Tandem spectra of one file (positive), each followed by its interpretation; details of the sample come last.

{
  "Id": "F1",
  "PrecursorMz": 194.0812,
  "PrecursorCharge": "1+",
  "data": [[76.0395, 100, "C2H6NO2+"], [194.0811, 67, "C10H12NO3+ (precursor)"], [91.0537, 55, "C7H7+"], [148.0767, 5, "C9H10NO+ loss of CH2O2"]]
}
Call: The ion is C10H12NO3+. Possibly formed in the source. Estimated probability 1.00. tR 199 s.

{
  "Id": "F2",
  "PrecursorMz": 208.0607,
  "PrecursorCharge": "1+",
  "data": [[162.0548, 100, "C9H8NO2+ loss of CH2O2"], [190.0498, 32, "C10H8NO3+ loss of H2O"], [208.0597, 31, "C10H10NO4+ (precursor)"], [163.0612, 8], [144.0451, 5, "C9H6NO+ loss of CH2O2 + H2O"]]
}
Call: Likely formula C10H9NO4 ([M+H]+, ion C10H10NO4+). Estimated probability 0.98. tR 188 s.
Chance of each structure for C10H9NO4 [M+H]+: 2-(6-hydroxy-2-oxo-1,3-dihydroindol-3-yl)acetic acid, O=C(O)CC1C(=O)Nc2cc(O)ccc21: 0.08; 2-(7-hydroxy-2-oxo-1,3-dihydroindol-3-yl)acetic acid, O=C(O)CC1C(=O)Nc2c(O)cccc21: 0.07; 2-(5-hydroxy-2-oxo-1,3-dihydroindol-3-yl)acetic acid, O=C(O)CC1C(=O)Nc2ccc(O)cc21 (in silico): 0.05; other: 0.80

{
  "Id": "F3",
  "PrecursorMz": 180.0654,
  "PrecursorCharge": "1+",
  "data": [[105.0329, 100, "C7H5O+ loss of C2H5NO2"], [180.0653, 53, "C9H10NO3+ (precursor)"], [106.0366, 10]]
}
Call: The ion is C9H10NO3+. Estimated probability 1.00. tR 177 s.

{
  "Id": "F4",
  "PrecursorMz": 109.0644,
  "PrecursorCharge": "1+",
  "data": [[109.0639, 100, "C7H9O+ (precursor)"], [81.0689, 66, "C6H9+ loss of CO"], [99.0127, 26], [87.0072, 20], [96.0100, 10], [79.1137, 8], [79.0533, 7, "C6H7+ loss of CH2O"]]
}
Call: The ion is C7H9O+. Estimated probability 0.92. tR 217 s.

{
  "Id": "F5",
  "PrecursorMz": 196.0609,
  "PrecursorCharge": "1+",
  "data": [[121.0283, 100, "C7H5O2+ loss of C2H5NO2"], [196.0583, 35], [173.0255, 10], [160.0360, 9], [137.0605, 8, "C8H9O2+ loss of CHNO2"], [143.0332, 8, "C6H7O4+ loss of C3H3N"], [105.0691, 8, "C8H9+ loss of CHNO4"], [149.1134, 8], [154.0437, 8], [191.0317, 7], [133.0888, 7], [182.0512, 7], [177.1038, 6], [184.0696, 6], [124.0993, 4], [183.0305, 4]]
}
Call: The ion is C9H10NO4+. Estimated probability 0.91. tR 218 s.

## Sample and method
Source: Mus musculus
Instrument: Bruker impact HD (Q-TOF)
Material: urine
Time: embryonic day 17.5
Dataset: Maternal and fetal metabolites during MIA (mouse) Streptomycin/control E17.5
Tags: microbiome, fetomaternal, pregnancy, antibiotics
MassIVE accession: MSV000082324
